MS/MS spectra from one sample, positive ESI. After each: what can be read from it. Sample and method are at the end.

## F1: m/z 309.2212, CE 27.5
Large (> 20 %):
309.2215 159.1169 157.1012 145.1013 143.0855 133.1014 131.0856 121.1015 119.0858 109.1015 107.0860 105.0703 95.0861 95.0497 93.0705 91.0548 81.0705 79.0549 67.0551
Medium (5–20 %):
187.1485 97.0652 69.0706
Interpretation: Ion formula C22H29O+; adduct and structure open.
Peaks:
  309.2215 precursor
  187.1485 C14H19+
  159.1169 C12H15+
  157.1012 C12H13+
  145.1013 C11H13+
  143.0855 C11H11+
  133.1014 C10H13+
  131.0856 C10H11+
  121.1015 C9H13+
  119.0858 C9H11+
  109.1015 C8H13+
  107.0860 C8H11+
  105.0703 C8H9+
  97.0652 C6H9O+
  95.0861 C7H11+
  95.0497 C6H7O+
  93.0705 C7H9+
  91.0548 C7H7+
  81.0705 C6H9+
  79.0549 C6H7+
  69.0706 C5H9+
  67.0551 C5H7+

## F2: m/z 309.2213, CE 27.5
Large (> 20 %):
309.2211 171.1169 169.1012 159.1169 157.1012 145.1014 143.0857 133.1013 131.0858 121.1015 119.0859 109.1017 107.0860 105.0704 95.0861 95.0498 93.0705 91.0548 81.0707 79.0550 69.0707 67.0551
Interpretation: Ion formula C22H29O+; adduct and structure open.
Peaks:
  309.2211 precursor
  171.1169 C13H15+
  169.1012 C13H13+
  159.1169 C12H15+
  157.1012 C12H13+
  145.1014 C11H13+
  143.0857 C11H11+
  133.1013 C10H13+
  131.0858 C10H11+
  121.1015 C9H13+
  119.0859 C9H11+
  109.1017 C8H13+
  107.0860 C8H11+
  105.0704 C8H9+
  95.0861 C7H11+
  95.0498 C6H7O+
  93.0705 C7H9+
  91.0548 C7H7+
  81.0707 C6H9+
  79.0550 C6H7+
  69.0707 C5H9+
  67.0551 C5H7+

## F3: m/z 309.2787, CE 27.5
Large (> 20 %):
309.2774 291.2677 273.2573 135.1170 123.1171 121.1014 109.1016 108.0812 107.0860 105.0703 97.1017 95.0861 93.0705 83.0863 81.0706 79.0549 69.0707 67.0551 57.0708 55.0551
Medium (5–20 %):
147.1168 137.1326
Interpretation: Ion formula C20H37O2+; adduct and structure open. Likely class: Fatty Acyls.
Peaks:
  309.2774 precursor
  147.1168 C11H15+
  137.1326 C10H17+
  135.1170 C10H15+
  123.1171 C9H15+
  121.1014 C9H13+
  109.1016 C8H13+
  107.0860 C8H11+
  105.0703 C8H9+
  97.1017 C7H13+
  95.0861 C7H11+
  93.0705 C7H9+
  83.0863 C6H11+
  81.0706 C6H9+
  79.0549 C6H7+
  69.0707 C5H9+
  67.0551 C5H7+
  57.0708 C4H9+
  55.0551 C4H7+

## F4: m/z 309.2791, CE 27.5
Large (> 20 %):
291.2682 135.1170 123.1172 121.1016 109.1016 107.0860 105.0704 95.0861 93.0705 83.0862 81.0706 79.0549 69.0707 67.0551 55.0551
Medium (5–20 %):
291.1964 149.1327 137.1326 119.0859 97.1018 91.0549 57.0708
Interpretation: Ion formula C20H37O2+; adduct and structure open.
Peaks:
  149.1327 C11H17+
  137.1326 C10H17+
  135.1170 C10H15+
  123.1172 C9H15+
  121.1016 C9H13+
  119.0859 C9H11+
  109.1016 C8H13+
  107.0860 C8H11+
  105.0704 C8H9+
  97.1018 C7H13+
  95.0861 C7H11+
  93.0705 C7H9+
  91.0549 C7H7+
  83.0862 C6H11+
  81.0706 C6H9+
  79.0549 C6H7+
  69.0707 C5H9+
  67.0551 C5H7+
  57.0708 C4H9+
  55.0551 C4H7+

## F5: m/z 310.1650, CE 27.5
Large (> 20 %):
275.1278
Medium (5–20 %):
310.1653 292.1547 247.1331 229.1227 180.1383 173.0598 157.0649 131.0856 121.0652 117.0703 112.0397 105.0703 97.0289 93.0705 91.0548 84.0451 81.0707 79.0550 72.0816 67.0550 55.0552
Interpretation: Ion formula C16H24NO5+; adduct and structure open.
Peaks:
  310.1653 precursor
  292.1547 C16H22NO4+
  275.1278 C16H19O4+
  247.1331 C15H19O3+
  229.1227 C15H17O2+
  180.1383 C11H18NO+
  157.0649 C11H9O+
  131.0856 C10H11+
  121.0652 C8H9O+
  117.0703 C9H9+
  112.0397 C5H6NO2+
  105.0703 C8H9+
  97.0289 C5H5O2+
  93.0705 C7H9+
  91.0548 C7H7+
  84.0451 C4H6NO+
  81.0707 C6H9+
  79.0550 C6H7+
  72.0816 C4H10N+
  67.0550 C5H7+
  55.0552 C4H7+

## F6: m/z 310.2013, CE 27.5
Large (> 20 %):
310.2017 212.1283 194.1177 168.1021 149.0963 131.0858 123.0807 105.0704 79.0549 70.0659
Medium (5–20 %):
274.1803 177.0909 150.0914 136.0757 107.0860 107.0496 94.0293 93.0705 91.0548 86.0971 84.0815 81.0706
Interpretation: Ion formula C17H28NO4+; adduct and structure open.
Peaks:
  310.2017 precursor
  274.1803 C17H24NO2+
  212.1283 C11H18NO3+
  194.1177 C11H16NO2+
  177.0909 C11H13O2+
  168.1021 C9H14NO2+
  150.0914 C9H12NO+
  149.0963 C10H13O+
  136.0757 C8H10NO+
  131.0858 C10H11+
  123.0807 C8H11O+
  107.0860 C8H11+
  107.0496 C7H7O+
  105.0704 C8H9+
  94.0293 C5H4NO+
  93.0705 C7H9+
  91.0548 C7H7+
  86.0971 C5H12N+
  84.0815 C5H10N+
  81.0706 C6H9+
  79.0549 C6H7+
  70.0659 C4H8N+

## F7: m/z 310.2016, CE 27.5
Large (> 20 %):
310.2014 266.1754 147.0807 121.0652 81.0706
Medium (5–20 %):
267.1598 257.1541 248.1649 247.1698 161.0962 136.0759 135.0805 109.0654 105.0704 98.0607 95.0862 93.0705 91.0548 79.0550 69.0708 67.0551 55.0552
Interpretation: Ion formula C17H28NO4+; adduct and structure open.
Peaks:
  310.2014 precursor
  267.1598 C15H23O4+
  266.1754 C15H24NO3+
  257.1541 C17H21O2+
  248.1649 C15H22NO2+
  247.1698 C16H23O2+
  161.0962 C11H13O+
  147.0807 C10H11O+
  135.0805 C9H11O+
  121.0652 C8H9O+
  109.0654 C7H9O+
  105.0704 C8H9+
  95.0862 C7H11+
  93.0705 C7H9+
  91.0548 C7H7+
  81.0706 C6H9+
  79.0550 C6H7+
  69.0708 C5H9+
  67.0551 C5H7+
  55.0552 C4H7+

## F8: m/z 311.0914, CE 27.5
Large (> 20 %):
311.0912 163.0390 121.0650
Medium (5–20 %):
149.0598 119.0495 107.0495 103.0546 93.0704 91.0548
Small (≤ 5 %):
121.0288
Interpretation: C18H15O5+; most likely C18H14O5 as [M+H]+. No structure assigned.
Peaks:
  311.0912 precursor
  163.0390 C9H7O3+
  149.0598 C9H9O2+
  121.0650 C8H9O+
  121.0288 C7H5O2+
  119.0495 C8H7O+
  107.0495 C7H7O+
  103.0546 C8H7+
  93.0704 C7H9+
  91.0548 C7H7+
Chance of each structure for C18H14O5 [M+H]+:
  CC(Oc1ccc2ccc(=O)oc2c1)C(=O)c1ccc(O)cc1 (in silico): 0.18
  (2-oxochromen-7-yl) (2R)-2-phenoxypropanoate, CC(Oc1ccccc1)C(=O)Oc1ccc2ccc(=O)oc2c1: 0.03
  not listed: 0.79

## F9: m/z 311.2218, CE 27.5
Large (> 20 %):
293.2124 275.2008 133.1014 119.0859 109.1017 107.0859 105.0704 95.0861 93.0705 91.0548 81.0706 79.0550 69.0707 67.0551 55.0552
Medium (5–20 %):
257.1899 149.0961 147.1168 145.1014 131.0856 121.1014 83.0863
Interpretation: C18H32O5, seen as [M+H-H2O]+: FA 18:2;O3. Only the carbons, unsaturation and extra oxygens of the chain are known.
Peaks:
  293.2124 C18H29O3+
  275.2008 C18H27O2+
  257.1899 C18H25O+
  149.0961 C10H13O+
  147.1168 C11H15+
  145.1014 C11H13+
  133.1014 C10H13+
  131.0856 C10H11+
  121.1014 C9H13+
  119.0859 C9H11+
  109.1017 C8H13+
  107.0859 C8H11+
  105.0704 C8H9+
  95.0861 C7H11+
  93.0705 C7H9+
  91.0548 C7H7+
  83.0863 C6H11+
  81.0706 C6H9+
  79.0550 C6H7+
  69.0707 C5H9+
  67.0551 C5H7+
  55.0552 C4H7+

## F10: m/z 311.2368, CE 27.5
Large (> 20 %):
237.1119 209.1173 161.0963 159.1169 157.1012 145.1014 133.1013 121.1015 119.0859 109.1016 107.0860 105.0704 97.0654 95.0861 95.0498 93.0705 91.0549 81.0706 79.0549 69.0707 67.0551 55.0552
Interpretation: Ion formula C22H31O+; adduct and structure open.
Peaks:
  161.0963 C11H13O+
  159.1169 C12H15+
  157.1012 C12H13+
  145.1014 C11H13+
  133.1013 C10H13+
  121.1015 C9H13+
  119.0859 C9H11+
  109.1016 C8H13+
  107.0860 C8H11+
  105.0704 C8H9+
  97.0654 C6H9O+
  95.0861 C7H11+
  95.0498 C6H7O+
  93.0705 C7H9+
  91.0549 C7H7+
  81.0706 C6H9+
  79.0549 C6H7+
  69.0707 C5H9+
  67.0551 C5H7+
  55.0552 C4H7+
Chance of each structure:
  Desogestrel, C#CC1(O)CCC2C3CCC4=CCCCC4C3C(=C)CC21CC as [M+H]+: 0.07
  CC(C=CC=C(C)C1=CC2=C(C)CCCC2(C)CCC1)=CC=O as [M+H]+: 0.07
  CC(C=CC=C(C)C1=CC2=C(CCC1)CCCC2(C)C)=CC=O as [M+H]+: 0.06
  CC12Cc3cocc3CC1CCC1C2CCC2(C)C1CCC2(C)O as [M+H-H2O]+: 0.04
  not listed: 0.76

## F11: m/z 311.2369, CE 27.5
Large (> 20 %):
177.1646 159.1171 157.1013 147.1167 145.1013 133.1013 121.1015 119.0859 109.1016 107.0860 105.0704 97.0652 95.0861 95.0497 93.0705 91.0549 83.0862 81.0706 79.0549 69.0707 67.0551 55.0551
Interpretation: Ion formula C22H31O+; adduct and structure open.
Peaks:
  177.1646 C13H21+
  159.1171 C12H15+
  157.1013 C12H13+
  147.1167 C11H15+
  145.1013 C11H13+
  133.1013 C10H13+
  121.1015 C9H13+
  119.0859 C9H11+
  109.1016 C8H13+
  107.0860 C8H11+
  105.0704 C8H9+
  97.0652 C6H9O+
  95.0861 C7H11+
  95.0497 C6H7O+
  93.0705 C7H9+
  91.0549 C7H7+
  83.0862 C6H11+
  81.0706 C6H9+
  79.0549 C6H7+
  69.0707 C5H9+
  67.0551 C5H7+
  55.0551 C4H7+
Chance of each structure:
  Desogestrel, C#CC1(O)CCC2C3CCC4=CCCCC4C3C(=C)CC21CC as [M+H]+: 0.07
  CC(C=CC=C(C)C1=CC2=C(C)CCCC2(C)CCC1)=CC=O as [M+H]+: 0.07
  CC(C=CC=C(C)C1=CC2=C(CCC1)CCCC2(C)C)=CC=O as [M+H]+: 0.06
  CC12Cc3cocc3CC1CCC1C2CCC2(C)C1CCC2(C)O as [M+H-H2O]+: 0.04
  not listed: 0.76

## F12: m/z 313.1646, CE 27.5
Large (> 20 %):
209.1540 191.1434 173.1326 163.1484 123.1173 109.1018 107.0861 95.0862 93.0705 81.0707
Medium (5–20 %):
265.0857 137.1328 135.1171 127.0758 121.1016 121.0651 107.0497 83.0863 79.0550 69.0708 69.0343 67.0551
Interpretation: C16H25O6+; most likely C16H24O6 as [M+H]+. No structure assigned.
Peaks:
  209.1540 C13H21O2+
  191.1434 C13H19O+
  173.1326 C13H17+
  163.1484 C12H19+
  137.1328 C10H17+
  135.1171 C10H15+
  127.0758 C7H11O2+
  123.1173 C9H15+
  121.1016 C9H13+
  121.0651 C8H9O+
  109.1018 C8H13+
  107.0861 C8H11+
  107.0497 C7H7O+
  95.0862 C7H11+
  93.0705 C7H9+
  83.0863 C6H11+
  81.0707 C6H9+
  79.0550 C6H7+
  69.0708 C5H9+
  69.0343 C4H5O+
  67.0551 C5H7+

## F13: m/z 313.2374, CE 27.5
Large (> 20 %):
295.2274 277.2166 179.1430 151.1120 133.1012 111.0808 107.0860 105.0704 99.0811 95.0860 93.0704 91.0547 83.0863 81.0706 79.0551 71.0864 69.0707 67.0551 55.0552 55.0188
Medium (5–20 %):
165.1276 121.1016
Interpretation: Ion formula C18H33O4+; adduct and structure open.
Peaks:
  295.2274 C18H31O3+
  277.2166 C18H29O2+
  179.1430 C12H19O+
  165.1276 C11H17O+
  151.1120 C10H15O+
  133.1012 C10H13+
  121.1016 C9H13+
  111.0808 C7H11O+
  107.0860 C8H11+
  105.0704 C8H9+
  99.0811 C6H11O+
  95.0860 C7H11+
  93.0704 C7H9+
  91.0547 C7H7+
  83.0863 C6H11+
  81.0706 C6H9+
  79.0551 C6H7+
  71.0864 C5H11+
  69.0707 C5H9+
  67.0551 C5H7+
  55.0552 C4H7+
  55.0188 C3H3O+
Chance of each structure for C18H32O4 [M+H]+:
  CCCCCC(=O)CCCC(=O)CCCCCCCC(=O)O (in silico): 0.08
  not listed: 0.92

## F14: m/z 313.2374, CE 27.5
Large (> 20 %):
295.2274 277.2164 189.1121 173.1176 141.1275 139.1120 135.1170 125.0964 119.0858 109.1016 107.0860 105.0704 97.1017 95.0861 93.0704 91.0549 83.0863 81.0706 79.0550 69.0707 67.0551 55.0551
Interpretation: Ion formula C18H33O4+; adduct and structure open.
Peaks:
  295.2274 C18H31O3+
  277.2164 C18H29O2+
  189.1121 C9H17O4+
  173.1176 C9H17O3+
  141.1275 C9H17O+
  139.1120 C9H15O+
  135.1170 C10H15+
  125.0964 C8H13O+
  119.0858 C9H11+
  109.1016 C8H13+
  107.0860 C8H11+
  105.0704 C8H9+
  97.1017 C7H13+
  95.0861 C7H11+
  93.0704 C7H9+
  91.0549 C7H7+
  83.0863 C6H11+
  81.0706 C6H9+
  79.0550 C6H7+
  69.0707 C5H9+
  67.0551 C5H7+
  55.0551 C4H7+

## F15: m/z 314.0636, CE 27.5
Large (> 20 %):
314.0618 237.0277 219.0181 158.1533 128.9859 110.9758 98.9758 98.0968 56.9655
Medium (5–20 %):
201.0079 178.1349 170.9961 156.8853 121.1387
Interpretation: Not annotated.

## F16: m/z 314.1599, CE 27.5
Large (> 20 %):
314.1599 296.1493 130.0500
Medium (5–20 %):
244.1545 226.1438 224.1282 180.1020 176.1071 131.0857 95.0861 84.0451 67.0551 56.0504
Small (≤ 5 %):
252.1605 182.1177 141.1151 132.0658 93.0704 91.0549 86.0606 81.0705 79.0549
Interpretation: Ion formula C15H24NO6+; adduct and structure open.
Peaks:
  314.1599 precursor
  296.1493 C15H22NO5+
  252.1605 C14H22NO3+
  244.1545 C12H22NO4+
  226.1438 C12H20NO3+
  224.1282 C12H18NO3+
  182.1177 C10H16NO2+
  180.1020 C10H14NO2+
  176.1071 C11H14NO+
  132.0658 C5H10NO3+
  131.0857 C10H11+
  130.0500 C5H8NO3+
  95.0861 C7H11+
  93.0704 C7H9+
  91.0549 C7H7+
  86.0606 C4H8NO+
  84.0451 C4H6NO+
  81.0705 C6H9+
  79.0549 C6H7+
  67.0551 C5H7+
  56.0504 C3H6N+

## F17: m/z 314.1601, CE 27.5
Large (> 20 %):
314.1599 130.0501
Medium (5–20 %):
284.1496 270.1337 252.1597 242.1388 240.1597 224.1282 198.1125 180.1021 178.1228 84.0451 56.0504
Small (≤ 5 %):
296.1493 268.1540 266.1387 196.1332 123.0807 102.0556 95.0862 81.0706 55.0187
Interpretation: C15H24NO6+; most likely C15H23NO6 as [M+H]+. No structure assigned.
Peaks:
  314.1599 precursor
  296.1493 C15H22NO5+
  284.1496 C14H22NO5+
  270.1337 C13H20NO5+
  266.1387 C14H20NO4+
  252.1597 C14H22NO3+
  242.1388 C12H20NO4+
  240.1597 C13H22NO3+
  224.1282 C12H18NO3+
  198.1125 C10H16NO3+
  196.1332 C11H18NO2+
  180.1021 C10H14NO2+
  178.1228 C11H16NO+
  130.0501 C5H8NO3+
  123.0807 C8H11O+
  102.0556 C4H8NO2+
  95.0862 C7H11+
  84.0451 C4H6NO+
  81.0706 C6H9+
  56.0504 C3H6N+
  55.0187 C3H3O+

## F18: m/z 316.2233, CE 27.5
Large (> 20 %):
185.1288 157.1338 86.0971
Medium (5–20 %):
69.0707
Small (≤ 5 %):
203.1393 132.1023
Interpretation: C15H30N3O4+; most likely C15H29N3O4 as [M+H]+. No structure assigned.
Peaks:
  185.1288 C9H17N2O2+
  157.1338 C8H17N2O+
  132.1023 C6H14NO2+
  86.0971 C5H12N+
  69.0707 C5H9+
Chance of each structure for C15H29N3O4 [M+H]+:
  Ala-Ile-Ile, CCC(C)C(NC(=O)C(NC(=O)C(C)N)C(C)CC)C(=O)O: 0.08
  Ala-Ile-Leu, CCC(C)C(NC(=O)C(C)N)C(=O)NC(CC(C)C)C(=O)O: 0.06
  Ala-Leu-Ile, CCC(C)C(NC(=O)C(CC(C)C)NC(=O)C(C)N)C(=O)O: 0.05
  Ala-Leu-Leu, CC(C)CC(NC(=O)C(CC(C)C)NC(=O)C(C)N)C(=O)O: 0.03
  not listed: 0.78

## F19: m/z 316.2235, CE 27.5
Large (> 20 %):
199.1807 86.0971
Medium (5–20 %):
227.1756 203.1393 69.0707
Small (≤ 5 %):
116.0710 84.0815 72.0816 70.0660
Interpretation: C15H30N3O4+; most likely C15H29N3O4 as [M+H]+. No structure assigned. Likely class: Polypeptides.
Peaks:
  227.1756 C12H23N2O2+
  203.1393 C9H19N2O3+
  199.1807 C11H23N2O+
  86.0971 C5H12N+
  72.0816 C4H10N+
  69.0707 C5H9+
Chance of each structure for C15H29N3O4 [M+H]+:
  Ile-Ile-Ala, CCC(C)C(N)C(=O)NC(C(=O)NC(C)C(=O)O)C(C)CC: 0.09
  Leu-Leu-Ala, CC(C)CC(N)C(=O)NC(CC(C)C)C(=O)NC(C)C(=O)O: 0.06
  Ile-Leu-Ala, CCC(C)C(N)C(=O)NC(CC(C)C)C(=O)NC(C)C(=O)O: 0.06
  Leu-Ile-Ala, CCC(C)C(NC(=O)C(N)CC(C)C)C(=O)NC(C)C(=O)O: 0.05
  not listed: 0.74

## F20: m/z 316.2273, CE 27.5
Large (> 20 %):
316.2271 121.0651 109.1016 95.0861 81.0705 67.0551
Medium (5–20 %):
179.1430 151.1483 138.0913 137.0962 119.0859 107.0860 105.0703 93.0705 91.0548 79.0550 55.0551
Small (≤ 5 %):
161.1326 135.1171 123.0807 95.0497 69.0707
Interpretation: C20H30NO2+; most likely C20H29NO2 as [M+H]+. No structure assigned.
Peaks:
  316.2271 precursor
  179.1430 C12H19O+
  161.1326 C12H17+
  151.1483 C11H19+
  138.0913 C8H12NO+
  137.0962 C9H13O+
  135.1171 C10H15+
  123.0807 C8H11O+
  121.0651 C8H9O+
  119.0859 C9H11+
  109.1016 C8H13+
  107.0860 C8H11+
  105.0703 C8H9+
  95.0861 C7H11+
  95.0497 C6H7O+
  93.0705 C7H9+
  91.0548 C7H7+
  81.0705 C6H9+
  79.0550 C6H7+
  69.0707 C5H9+
  67.0551 C5H7+
  55.0551 C4H7+

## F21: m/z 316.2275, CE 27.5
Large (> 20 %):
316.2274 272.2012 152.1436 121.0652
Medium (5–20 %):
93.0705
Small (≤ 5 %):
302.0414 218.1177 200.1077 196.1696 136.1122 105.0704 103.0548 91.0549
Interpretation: Ion formula C20H30NO2+; adduct and structure open.
Peaks:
  316.2274 precursor
  272.2012 C18H26NO+
  152.1436 C10H18N+
  121.0652 C8H9O+
  105.0704 C8H9+
  103.0548 C8H7+
  93.0705 C7H9+
  91.0549 C7H7+

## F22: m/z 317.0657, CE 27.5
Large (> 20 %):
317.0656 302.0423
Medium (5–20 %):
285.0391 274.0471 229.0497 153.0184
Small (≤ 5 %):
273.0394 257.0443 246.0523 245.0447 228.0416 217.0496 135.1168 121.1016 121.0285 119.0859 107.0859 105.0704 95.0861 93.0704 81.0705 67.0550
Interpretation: Ion formula C16H13O7+; adduct and structure open. Likely class: Flavonoids.
Peaks:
  317.0656 precursor
  302.0423 C15H10O7+•
  274.0471 C14H10O6+•
  273.0394 C14H9O6+
  246.0523 C13H10O5+•
  245.0447 C13H9O5+
  229.0497 C13H9O4+
  228.0416 C13H8O4+•
  217.0496 C12H9O4+
  153.0184 C7H5O4+
  121.0285 C7H5O2+
  105.0704 C8H9+
  67.0550 C5H7+

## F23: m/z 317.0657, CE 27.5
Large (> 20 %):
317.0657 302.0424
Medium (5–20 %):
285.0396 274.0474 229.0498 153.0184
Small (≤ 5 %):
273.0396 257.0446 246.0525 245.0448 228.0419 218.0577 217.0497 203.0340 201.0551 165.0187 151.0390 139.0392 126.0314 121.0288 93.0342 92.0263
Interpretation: Ion formula C16H13O7+; adduct and structure open. Likely class: Flavonoids.
Peaks:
  317.0657 precursor
  302.0424 C15H10O7+•
  285.0396 C15H9O6+
  274.0474 C14H10O6+•
  273.0396 C14H9O6+
  257.0446 C14H9O5+
  246.0525 C13H10O5+•
  245.0448 C13H9O5+
  229.0498 C13H9O4+
  228.0419 C13H8O4+•
  217.0497 C12H9O4+
  203.0340 C11H7O4+
  201.0551 C12H9O3+
  165.0187 C8H5O4+
  153.0184 C7H5O4+
  151.0390 C8H7O3+
  139.0392 C7H7O3+
  121.0288 C7H5O2+
  93.0342 C6H5O+
  92.0263 C6H4O+•

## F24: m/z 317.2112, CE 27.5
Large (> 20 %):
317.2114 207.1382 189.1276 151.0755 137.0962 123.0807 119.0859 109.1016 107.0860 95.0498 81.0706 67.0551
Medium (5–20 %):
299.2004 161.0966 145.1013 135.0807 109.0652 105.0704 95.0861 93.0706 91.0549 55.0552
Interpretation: C20H29O3+; most likely C20H28O3 as [M+H]+. No structure assigned.
Peaks:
  317.2114 precursor
  207.1382 C13H19O2+
  189.1276 C13H17O+
  161.0966 C11H13O+
  151.0755 C9H11O2+
  145.1013 C11H13+
  137.0962 C9H13O+
  135.0807 C9H11O+
  123.0807 C8H11O+
  119.0859 C9H11+
  109.1016 C8H13+
  109.0652 C7H9O+
  107.0860 C8H11+
  105.0704 C8H9+
  95.0861 C7H11+
  95.0498 C6H7O+
  93.0706 C7H9+
  91.0549 C7H7+
  81.0706 C6H9+
  67.0551 C5H7+
  55.0552 C4H7+
Chance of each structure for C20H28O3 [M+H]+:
  hydroxyretinoate, CC(C=CC1=C(C)C(O)CCC1(C)C)=CC=CC(C)=CC(=O)O: 0.18
  CC(C=CC1=C(C)C(=O)C(O)CC1(C)C)=CC=CC(C)=CCO: 0.07
  CC(C=CC=C(C)C=CC(=O)C1(C)CC(O)CC1(C)C)=CC=O: 0.05
  CC(C=CC=C(C)C=CC12OC1(C)CC(O)CC2(C)C)=CC=O (in silico): 0.03
  not listed: 0.67

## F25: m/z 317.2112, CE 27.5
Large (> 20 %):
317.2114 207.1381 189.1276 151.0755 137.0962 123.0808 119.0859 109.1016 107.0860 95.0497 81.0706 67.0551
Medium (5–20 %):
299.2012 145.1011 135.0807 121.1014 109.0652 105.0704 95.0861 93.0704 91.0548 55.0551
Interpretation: Ion formula C20H29O3+; adduct and structure open.
Peaks:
  317.2114 precursor
  299.2012 C20H27O2+
  207.1381 C13H19O2+
  189.1276 C13H17O+
  151.0755 C9H11O2+
  145.1011 C11H13+
  137.0962 C9H13O+
  135.0807 C9H11O+
  123.0808 C8H11O+
  121.1014 C9H13+
  119.0859 C9H11+
  109.1016 C8H13+
  109.0652 C7H9O+
  107.0860 C8H11+
  105.0704 C8H9+
  95.0861 C7H11+
  95.0497 C6H7O+
  93.0704 C7H9+
  91.0548 C7H7+
  81.0706 C6H9+
  67.0551 C5H7+
  55.0551 C4H7+

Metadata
Source given for the study: Sedum alfredii
Instrument: Q Exactive
Title: Reference metabolome of Sedum alfredii, several tissues, redundant spectra removed
